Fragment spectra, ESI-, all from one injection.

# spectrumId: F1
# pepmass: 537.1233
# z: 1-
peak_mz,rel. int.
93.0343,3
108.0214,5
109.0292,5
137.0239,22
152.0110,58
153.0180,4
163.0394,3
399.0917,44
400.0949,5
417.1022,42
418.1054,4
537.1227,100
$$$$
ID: The ion is C24H25O14-. RT = 3.0 min Energy setting: 30.
Peak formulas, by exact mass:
- 93.0343: C6H5O-
- 109.0292: C6H5O2-
- 137.0239: C7H5O3-
- 152.0110: C7H4O4-•
- 153.0180: C7H5O4-
- 163.0394: C9H7O3-
- 399.0917: C17H19O11-
- 417.1022: C17H21O12-
- 537.1227: C24H25O14- precursor

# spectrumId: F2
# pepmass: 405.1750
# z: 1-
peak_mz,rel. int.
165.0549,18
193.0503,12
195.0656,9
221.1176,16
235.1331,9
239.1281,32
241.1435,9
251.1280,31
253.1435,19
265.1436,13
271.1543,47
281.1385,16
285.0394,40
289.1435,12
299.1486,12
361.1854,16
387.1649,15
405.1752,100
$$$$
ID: The ion is C18H29O10-. RT = 3.0 min Energy setting: 30.
Peak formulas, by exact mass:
- 165.0549: C9H9O3-
- 193.0503: C10H9O4-
- 195.0656: C10H11O4-
- 221.1176: C13H17O3-
- 235.1331: C14H19O3-
- 239.1281: C13H19O4-
- 241.1435: C13H21O4-
- 251.1280: C14H19O4-
- 253.1435: C14H21O4-
- 265.1436: C15H21O4-
- 271.1543: C14H23O5-
- 281.1385: C15H21O5-
- 289.1435: C17H21O4-
- 299.1486: C15H23O6-
- 361.1854: C17H29O8-
- 387.1649: C18H27O9-
- 405.1752: C18H29O10- precursor

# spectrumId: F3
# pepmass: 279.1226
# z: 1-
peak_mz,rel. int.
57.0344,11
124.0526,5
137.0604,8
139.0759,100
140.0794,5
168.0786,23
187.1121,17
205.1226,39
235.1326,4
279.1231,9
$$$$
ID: C15H19O5-; most likely C15H20O5 as [M-H]-. No structure assigned. RT = 3.0 min Energy setting: 30.
Peak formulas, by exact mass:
- 57.0344: C3H5O-
- 137.0604: C8H9O2-
- 139.0759: C8H11O2-
- 168.0786: C9H12O3-•
- 187.1121: C13H15O-
- 205.1226: C13H17O2-
- 235.1326: C14H19O3-
- 279.1231: C15H19O5- precursor
Structure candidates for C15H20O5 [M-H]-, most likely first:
- Phaseic acid, CC(C=CC1(O)C2(C)COC1(C)CC(=O)C2)=CC(=O)O, p=27%
- CC(C=CC12OCC1(O)CC(=O)CC2(C)C)=CC(=O)O, p=4%
- not listed, p=69%

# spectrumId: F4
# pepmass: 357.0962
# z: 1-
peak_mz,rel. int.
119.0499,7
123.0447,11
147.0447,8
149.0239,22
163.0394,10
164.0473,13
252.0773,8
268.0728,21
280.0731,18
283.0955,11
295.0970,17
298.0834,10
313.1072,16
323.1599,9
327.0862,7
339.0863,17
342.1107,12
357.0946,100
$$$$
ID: The ion is C19H17O7-. RT = 3.0 min Energy setting: 30.
Peak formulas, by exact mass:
- 119.0499: C8H7O-
- 123.0447: C7H7O2-
- 147.0447: C9H7O2-
- 149.0239: C8H5O3-
- 163.0394: C9H7O3-
- 164.0473: C9H8O3-•
- 252.0773: C16H12O3-•
- 268.0728: C16H12O4-•
- 280.0731: C17H12O4-•
- 295.0970: C18H15O4-
- 298.0834: C17H14O5-•
- 313.1072: C18H17O5-
- 327.0862: C18H15O6-
- 339.0863: C19H15O6-
- 357.0946: C19H17O7- precursor

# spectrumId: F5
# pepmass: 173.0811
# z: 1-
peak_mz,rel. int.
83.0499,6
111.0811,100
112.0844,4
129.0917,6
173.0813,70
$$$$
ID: Neutral formula C8H14O4 ([M-H]-); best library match Suberic acid, SMILES O=C(O)CCCCCCC(=O)O. Compound class: Lipids and lipid-like molecules / Fatty Acyls. RT = 3.0 min Energy setting: 30.
Peak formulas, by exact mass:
- 83.0499: C5H7O-
- 111.0811: C7H11O-
- 129.0917: C7H13O2-
- 173.0813: C8H13O4- precursor

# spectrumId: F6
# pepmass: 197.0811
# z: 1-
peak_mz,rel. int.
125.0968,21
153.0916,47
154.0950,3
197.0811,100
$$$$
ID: Best ion formula, uncertain: C10H13O4-. RT = 3.0 min Energy setting: 30.
Peak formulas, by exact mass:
- 125.0968: C8H13O-
- 153.0916: C9H13O2-
- 197.0811: C10H13O4- precursor

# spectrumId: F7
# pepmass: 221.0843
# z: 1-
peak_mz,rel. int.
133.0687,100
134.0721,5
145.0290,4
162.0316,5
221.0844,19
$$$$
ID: C9H17O4S-; most likely C9H18O4S as [M-H]-. No structure assigned. RT = 3.0 min Energy setting: 30.
Peak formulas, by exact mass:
- 133.0687: C6H13OS-
- 221.0844: C9H17O4S- precursor

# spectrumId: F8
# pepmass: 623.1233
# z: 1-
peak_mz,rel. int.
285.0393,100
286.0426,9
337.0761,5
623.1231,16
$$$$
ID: C27H27O17-; most likely C27H28O17 as [M-H]-. No structure assigned. Class: Flavonoids. RT = 3.0 min Energy setting: 30.
Peak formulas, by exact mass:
- 285.0393: C15H9O6-
- 337.0761: C12H17O11-
- 623.1231: C27H27O17- precursor

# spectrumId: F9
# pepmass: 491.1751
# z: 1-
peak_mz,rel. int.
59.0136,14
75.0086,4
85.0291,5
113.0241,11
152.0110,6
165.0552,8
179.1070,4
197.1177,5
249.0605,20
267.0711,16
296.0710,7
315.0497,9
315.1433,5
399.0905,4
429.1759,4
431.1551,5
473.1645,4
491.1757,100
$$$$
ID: The ion is C21H31O13-. RT = 3.0 min Energy setting: 30.
Peak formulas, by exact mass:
- 59.0136: C2H3O2-
- 75.0086: C2H3O3-
- 85.0291: C4H5O2-
- 113.0241: C5H5O3-
- 152.0110: C7H4O4-•
- 165.0552: C9H9O3-
- 179.1070: C11H15O2-
- 197.1177: C11H17O3-
- 249.0605: C9H13O8-
- 267.0711: C9H15O9-
- 315.1433: C15H23O7-
- 429.1759: C20H29O10-
- 431.1551: C19H27O11-
- 473.1645: C21H29O12-
- 491.1757: C21H31O13- precursor

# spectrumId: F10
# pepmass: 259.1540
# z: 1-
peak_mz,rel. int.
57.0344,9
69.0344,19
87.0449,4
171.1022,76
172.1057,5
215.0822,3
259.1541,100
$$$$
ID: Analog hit: FA 18:2;O3 | [M-H]- | delta -68.0626 | -C5H8. (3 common, 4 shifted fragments) So [M-H]- of C13H24O5. The formula is firmer than the structure. RT = 3.0 min Energy setting: 30.
Peak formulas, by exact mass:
- 57.0344: C3H5O-
- 69.0344: C4H5O-
- 87.0449: C4H7O2-
- 171.1022: C9H15O3-
- 259.1541: C13H23O5- precursor

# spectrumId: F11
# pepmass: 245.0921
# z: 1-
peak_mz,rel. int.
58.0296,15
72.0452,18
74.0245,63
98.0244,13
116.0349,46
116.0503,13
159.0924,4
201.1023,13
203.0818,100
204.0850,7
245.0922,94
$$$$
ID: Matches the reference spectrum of N-Acetyltryptophan. Formula C13H14N2O3, ion [M-H]-, structure CC(=O)NC(Cc1c[nH]c2ccccc12)C(=O)O. RT = 3.1 min Energy setting: 30.
Peak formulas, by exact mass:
- 58.0296: C2H4NO-
- 72.0452: C3H6NO-
- 74.0245: C2H4NO2- glycinate
- 98.0244: C4H4NO2-
- 116.0349: C4H6NO3-
- 116.0503: C8H6N-
- 159.0924: C10H11N2-
- 201.1023: C12H13N2O-
- 203.0818: C11H11N2O2-
- 245.0922: C13H13N2O3- precursor

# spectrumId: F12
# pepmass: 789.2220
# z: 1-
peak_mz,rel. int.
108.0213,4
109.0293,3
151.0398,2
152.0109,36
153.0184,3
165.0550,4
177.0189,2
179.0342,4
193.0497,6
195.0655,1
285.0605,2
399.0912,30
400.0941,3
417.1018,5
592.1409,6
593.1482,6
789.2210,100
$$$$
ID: C37H41O19-; most likely C37H42O19 as [M-H]-. No structure assigned. Class: Lignan glycosides. RT = 3.1 min Energy setting: 30.
Peak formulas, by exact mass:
- 108.0213: C6H4O2-•
- 109.0293: C6H5O2-
- 151.0398: C8H7O3-
- 152.0109: C7H4O4-•
- 153.0184: C7H5O4-
- 165.0550: C9H9O3-
- 177.0189: C9H5O4-
- 179.0342: C9H7O4-
- 193.0497: C10H9O4-
- 195.0655: C10H11O4-
- 285.0605: C12H13O8-
- 399.0912: C17H19O11-
- 417.1018: C17H21O12-
- 592.1409: C27H28O15-•
- 593.1482: C27H29O15-
- 789.2210: C37H41O19- precursor
Structure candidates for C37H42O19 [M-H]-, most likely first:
- COc1cc(C(O)C(CO)Oc2ccc(C=CC(=O)OCC3(O)COC(OC4C(Oc5ccc(O)c(C(=O)O)c5)OCC(O)C4O)C3O)cc2OC)ccc1O, p=47%
- COc1cc(C(O)C(CO)Oc2ccc(C=CC(=O)OCC3(O)COC(OC4C(Oc5ccc(C(=O)O)c(O)c5)OCC(O)C4O)C3O)cc2OC)ccc1O, p=4%
- not listed, p=49%

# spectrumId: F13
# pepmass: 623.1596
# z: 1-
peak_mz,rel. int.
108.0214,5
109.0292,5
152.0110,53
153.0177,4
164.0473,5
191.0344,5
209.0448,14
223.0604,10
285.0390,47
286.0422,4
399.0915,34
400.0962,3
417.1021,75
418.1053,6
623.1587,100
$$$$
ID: C28H31O16-; most likely C28H32O16 as [M-H]-. No structure assigned. Class: Organooxygen compounds. RT = 3.1 min Energy setting: 30.
Peak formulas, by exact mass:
- 109.0292: C6H5O2-
- 152.0110: C7H4O4-•
- 191.0344: C10H7O4-
- 209.0448: C10H9O5-
- 223.0604: C11H11O5-
- 285.0390: C15H9O6-
- 399.0915: C17H19O11-
- 417.1021: C17H21O12-
- 623.1587: C28H31O16- precursor
Structure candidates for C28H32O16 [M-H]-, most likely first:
- COc1cc(C=CC(=O)OCC2(O)COC(OC3C(Oc4ccc(O)c(C(=O)O)c4)OCC(O)C3O)C2O)cc(OC)c1O (in silico), p=14%
- not listed, p=86%

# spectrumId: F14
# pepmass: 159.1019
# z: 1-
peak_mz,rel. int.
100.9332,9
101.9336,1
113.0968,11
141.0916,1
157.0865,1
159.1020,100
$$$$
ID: The ion is C8H15O3-. RT = 3.1 min Energy setting: 30.
Peak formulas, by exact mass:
- 113.0968: C7H13O-
- 141.0916: C8H13O2-
- 159.1020: C8H15O3- precursor

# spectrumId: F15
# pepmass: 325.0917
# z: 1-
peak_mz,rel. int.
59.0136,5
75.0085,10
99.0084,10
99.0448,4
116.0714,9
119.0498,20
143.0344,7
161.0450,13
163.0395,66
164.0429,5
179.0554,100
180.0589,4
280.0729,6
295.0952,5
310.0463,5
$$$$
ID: C15H17O8-; most likely C15H18O8 as [M-H]-. No structure assigned. RT = 3.1 min Energy setting: 30.
Peak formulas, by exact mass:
- 59.0136: C2H3O2-
- 75.0085: C2H3O3-
- 99.0084: C4H3O3-
- 99.0448: C5H7O2-
- 119.0498: C8H7O-
- 143.0344: C6H7O4-
- 161.0450: C6H9O5-
- 163.0395: C9H7O3-
- 179.0554: C6H11O6-

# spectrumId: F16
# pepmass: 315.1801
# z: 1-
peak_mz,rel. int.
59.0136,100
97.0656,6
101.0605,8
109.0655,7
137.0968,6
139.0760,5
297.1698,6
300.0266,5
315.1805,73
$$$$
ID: C16H27O6-; most likely C16H28O6 as [M-H]-. No structure assigned. RT = 3.1 min Energy setting: 30.
Peak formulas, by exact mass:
- 59.0136: C2H3O2-
- 97.0656: C6H9O-
- 101.0605: C5H9O2-
- 109.0655: C7H9O-
- 137.0968: C9H13O-
- 139.0760: C8H11O2-
- 297.1698: C16H25O5-
- 315.1805: C16H27O6- precursor

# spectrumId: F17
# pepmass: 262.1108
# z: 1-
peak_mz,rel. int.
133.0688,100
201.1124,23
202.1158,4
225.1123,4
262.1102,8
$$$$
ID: C11H20NO4S-; most likely C11H21NO4S as [M-H]-. No structure assigned. Class: Carboxylic acids and derivatives. RT = 3.1 min Energy setting: 30.
Peak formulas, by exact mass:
- 133.0688: C6H13OS-
- 201.1124: C10H17O4-
- 262.1102: C11H20NO4S- precursor
Structure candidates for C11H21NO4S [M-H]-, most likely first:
- 2-acetamido-3-(6-hydroxyhexylsulfanyl)propanoic acid, CC(=O)NC(CSCCCCCCO)C(=O)O, p=46%
- not listed, p=54%

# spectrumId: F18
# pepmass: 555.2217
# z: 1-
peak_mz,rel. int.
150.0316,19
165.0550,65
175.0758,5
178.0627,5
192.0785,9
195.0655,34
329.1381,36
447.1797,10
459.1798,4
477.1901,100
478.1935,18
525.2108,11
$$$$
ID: C30H35O10-; most likely C30H36O10 as [M-H]-. No structure assigned. RT = 3.1 min Energy setting: 30.
Peak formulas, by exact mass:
- 150.0316: C8H6O3-•
- 165.0550: C9H9O3-
- 175.0758: C11H11O2-
- 195.0655: C10H11O4-
- 329.1381: C19H21O5-
- 447.1797: C27H27O6-
- 459.1798: C28H27O6-
- 477.1901: C28H29O7-
- 525.2108: C29H33O9-
Structure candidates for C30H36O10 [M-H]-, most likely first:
- COc1cc(C(O)C(CO)Oc2ccc(CC3COC(c4ccc(O)c(OC)c4)C3CO)cc2OC)ccc1O, p=9%
- COc1cc(CC2COC(c3ccc(OC(CO)C(O)c4ccc(O)c(OC)c4)c(OC)c3)C2CO)ccc1O, p=7%
- not listed, p=84%

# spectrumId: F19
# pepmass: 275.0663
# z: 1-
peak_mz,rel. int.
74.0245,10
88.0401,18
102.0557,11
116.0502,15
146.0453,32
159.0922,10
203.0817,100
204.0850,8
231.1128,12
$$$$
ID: C13H11N2O5-; most likely C13H12N2O5 as [M-H]-. No structure assigned. Class: Carboxylic acids and derivatives. RT = 3.1 min Energy setting: 30.
Peak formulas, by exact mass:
- 74.0245: C2H4NO2-
- 88.0401: C3H6NO2-
- 116.0502: C8H6N-
- 159.0922: C10H11N2-
- 203.0817: C11H11N2O2-
Structure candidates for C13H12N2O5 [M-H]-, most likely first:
- O=C(O)C(=O)NC(Cc1c[nH]c2ccccc12)C(=O)O (in silico), p=19%
- not listed, p=81%

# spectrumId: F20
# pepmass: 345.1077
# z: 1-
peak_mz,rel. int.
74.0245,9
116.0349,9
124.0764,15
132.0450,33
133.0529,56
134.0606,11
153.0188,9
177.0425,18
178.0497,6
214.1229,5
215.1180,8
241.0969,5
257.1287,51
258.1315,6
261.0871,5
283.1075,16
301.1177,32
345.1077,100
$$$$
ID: C17H17N2O6-; most likely C17H18N2O6 as [M-H]-. No structure assigned. RT = 3.1 min Energy setting: 30.
Peak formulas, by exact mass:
- 74.0245: C2H4NO2-
- 116.0349: C4H6NO3-
- 124.0764: C7H10NO-
- 132.0450: C8H6NO-
- 133.0529: C8H7NO-•
- 134.0606: C8H8NO-
- 153.0188: C7H5O4-
- 177.0425: C9H7NO3-•
- 178.0497: C9H8NO3-
- 214.1229: C14H16NO-
- 215.1180: C13H15N2O-
- 241.0969: C14H13N2O2-
- 257.1287: C15H17N2O2-
- 261.0871: C13H13N2O4-
- 283.1075: C16H15N2O3-
- 301.1177: C16H17N2O4-
- 345.1077: C17H17N2O6- precursor

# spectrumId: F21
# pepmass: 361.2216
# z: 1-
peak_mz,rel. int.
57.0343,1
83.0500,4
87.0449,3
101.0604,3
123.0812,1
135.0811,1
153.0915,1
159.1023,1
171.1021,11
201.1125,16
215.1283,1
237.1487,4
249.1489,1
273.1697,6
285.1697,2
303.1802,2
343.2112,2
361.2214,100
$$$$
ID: C18H33O7-; most likely C18H34O7 as [M-H]-. No structure assigned. RT = 3.1 min Energy setting: 30.
Peak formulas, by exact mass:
- 57.0343: C3H5O-
- 83.0500: C5H7O-
- 87.0449: C4H7O2-
- 101.0604: C5H9O2-
- 123.0812: C8H11O-
- 135.0811: C9H11O-
- 153.0915: C9H13O2-
- 159.1023: C8H15O3-
- 171.1021: C9H15O3-
- 201.1125: C10H17O4-
- 215.1283: C11H19O4-
- 249.1489: C15H21O3-
- 273.1697: C14H25O5-
- 285.1697: C15H25O5-
- 303.1802: C15H27O6-
- 343.2112: C18H31O6-
- 361.2214: C18H33O7- precursor

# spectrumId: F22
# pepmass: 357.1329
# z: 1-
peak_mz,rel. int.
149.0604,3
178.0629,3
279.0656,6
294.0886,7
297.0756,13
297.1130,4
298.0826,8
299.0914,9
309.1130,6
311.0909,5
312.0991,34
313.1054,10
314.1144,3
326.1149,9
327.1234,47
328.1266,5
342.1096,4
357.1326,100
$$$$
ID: C20H21O6-; most likely C20H22O6 as [M-H]-. No structure assigned. RT = 3.1 min Energy setting: 30.
Peak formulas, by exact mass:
- 149.0604: C9H9O2-
- 279.0656: C17H11O4-
- 294.0886: C18H14O4-•
- 297.0756: C17H13O5-
- 297.1130: C18H17O4-
- 298.0826: C17H14O5-•
- 299.0914: C17H15O5-
- 309.1130: C19H17O4-
- 311.0909: C18H15O5-
- 312.0991: C18H16O5-•
- 326.1149: C19H18O5-•
- 327.1234: C19H19O5-
- 357.1326: C20H21O6- precursor

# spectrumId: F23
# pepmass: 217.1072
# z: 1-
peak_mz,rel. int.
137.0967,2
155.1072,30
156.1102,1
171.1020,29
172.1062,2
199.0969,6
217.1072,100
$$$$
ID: The ion is C10H17O5-. RT = 3.1 min Energy setting: 30.
Peak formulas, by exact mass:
- 137.0967: C9H13O-
- 155.1072: C9H15O2-
- 171.1020: C9H15O3-
- 199.0969: C10H15O4-
- 217.1072: C10H17O5- precursor

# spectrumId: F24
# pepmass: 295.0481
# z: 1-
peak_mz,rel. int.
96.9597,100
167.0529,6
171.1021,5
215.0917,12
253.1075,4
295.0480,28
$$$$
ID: C10H15O8S-; most likely C10H16O8S as [M-H]-. No structure assigned. RT = 3.1 min Energy setting: 30.
Peak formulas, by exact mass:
- 96.9597: HO4S-
- 171.1021: C9H15O3-
- 215.0917: C10H15O5-
- 295.0480: C10H15O8S- precursor

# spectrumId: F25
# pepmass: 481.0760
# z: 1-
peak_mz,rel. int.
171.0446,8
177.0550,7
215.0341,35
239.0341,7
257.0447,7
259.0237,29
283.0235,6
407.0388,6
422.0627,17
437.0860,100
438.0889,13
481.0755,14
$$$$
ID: C24H17O11-; most likely C24H18O11 as [M-H]-. No structure assigned. RT = 3.1 min Energy setting: 30.
Peak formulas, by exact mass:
- 171.0446: C11H7O2-
- 177.0550: C10H9O3-
- 215.0341: C12H7O4-
- 257.0447: C14H9O5-
- 259.0237: C13H7O6-
- 407.0388: C21H11O9-
- 422.0627: C22H14O9-•
- 437.0860: C23H17O9-
- 481.0755: C24H17O11- precursor

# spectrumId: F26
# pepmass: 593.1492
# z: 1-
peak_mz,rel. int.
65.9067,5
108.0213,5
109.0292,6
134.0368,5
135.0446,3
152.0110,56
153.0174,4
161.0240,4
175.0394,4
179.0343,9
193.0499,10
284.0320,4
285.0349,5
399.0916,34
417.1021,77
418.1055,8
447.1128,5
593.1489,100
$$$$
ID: C27H29O15-; most likely C27H30O15 as [M-H]-. No structure assigned. Class: Organooxygen compounds. RT = 3.1 min Energy setting: 30.
Peak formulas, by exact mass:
- 109.0292: C6H5O2-
- 135.0446: C8H7O2-
- 152.0110: C7H4O4-•
- 161.0240: C9H5O3-
- 175.0394: C10H7O3-
- 179.0343: C9H7O4-
- 193.0499: C10H9O4-
- 399.0916: C17H19O11-
- 417.1021: C17H21O12-
- 447.1128: C18H23O13-
- 593.1489: C27H29O15- precursor
Structure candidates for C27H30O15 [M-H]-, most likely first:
- COc1cc(C=CC(=O)OCC2(O)COC(OC3C(Oc4ccc(O)c(C(=O)O)c4)OCC(O)C3O)C2O)ccc1O (in silico), p=10%
- not listed, p=90%

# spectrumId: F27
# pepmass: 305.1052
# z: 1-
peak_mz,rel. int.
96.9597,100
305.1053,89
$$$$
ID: Best ion formula, uncertain: C13H21O6S-. RT = 3.1 min Energy setting: 30.
Peak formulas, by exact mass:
- 96.9597: HO4S-
- 305.1053: C13H21O6S- precursor

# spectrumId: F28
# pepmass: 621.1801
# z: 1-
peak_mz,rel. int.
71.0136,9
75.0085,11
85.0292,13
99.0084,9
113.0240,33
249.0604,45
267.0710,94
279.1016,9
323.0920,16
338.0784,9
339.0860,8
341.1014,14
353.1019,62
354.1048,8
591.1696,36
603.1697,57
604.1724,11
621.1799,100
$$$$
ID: The ion is C29H33O15-. RT = 3.1 min Energy setting: 30.
Peak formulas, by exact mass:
- 71.0136: C3H3O2-
- 75.0085: C2H3O3-
- 85.0292: C4H5O2-
- 99.0084: C4H3O3-
- 113.0240: C5H5O3-
- 249.0604: C9H13O8-
- 267.0710: C9H15O9-
- 279.1016: C18H15O3-
- 323.0920: C19H15O5-
- 339.0860: C19H15O6-
- 341.1014: C19H17O6-
- 353.1019: C20H17O6-
- 591.1696: C28H31O14-
- 603.1697: C29H31O14-
- 621.1799: C29H33O15- precursor

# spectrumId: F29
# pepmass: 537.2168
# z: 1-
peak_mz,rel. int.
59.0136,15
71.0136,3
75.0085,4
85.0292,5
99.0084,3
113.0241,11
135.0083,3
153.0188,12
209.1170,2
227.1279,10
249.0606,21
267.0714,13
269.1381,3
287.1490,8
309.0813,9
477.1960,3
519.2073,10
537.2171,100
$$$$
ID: The ion is C23H37O14-. RT = 3.1 min Energy setting: 30.
Peak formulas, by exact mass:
- 59.0136: C2H3O2-
- 71.0136: C3H3O2-
- 75.0085: C2H3O3-
- 85.0292: C4H5O2-
- 99.0084: C4H3O3-
- 113.0241: C5H5O3-
- 153.0188: C7H5O4-
- 209.1170: C12H17O3-
- 227.1279: C12H19O4-
- 249.0606: C9H13O8-
- 267.0714: C9H15O9-
- 269.1381: C14H21O5-
- 287.1490: C14H23O6-
- 309.0813: C11H17O10-
- 477.1960: C21H33O12-
- 519.2073: C23H35O13-
- 537.2171: C23H37O14- precursor

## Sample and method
Source: Medicago sativa (alfalfa silage)
Acquired on: Thermo Orbitrap Exploris 120
Run details: method: negative mode; treatment: no inoculation (water spray control); material: alfalfa silage; factor: No inoculation; sample source: CK Silage; chromatography: Reversed phase; Phenomenex Kinetex HILIC (50 x 2.1 mm, 2.6 μm)
Data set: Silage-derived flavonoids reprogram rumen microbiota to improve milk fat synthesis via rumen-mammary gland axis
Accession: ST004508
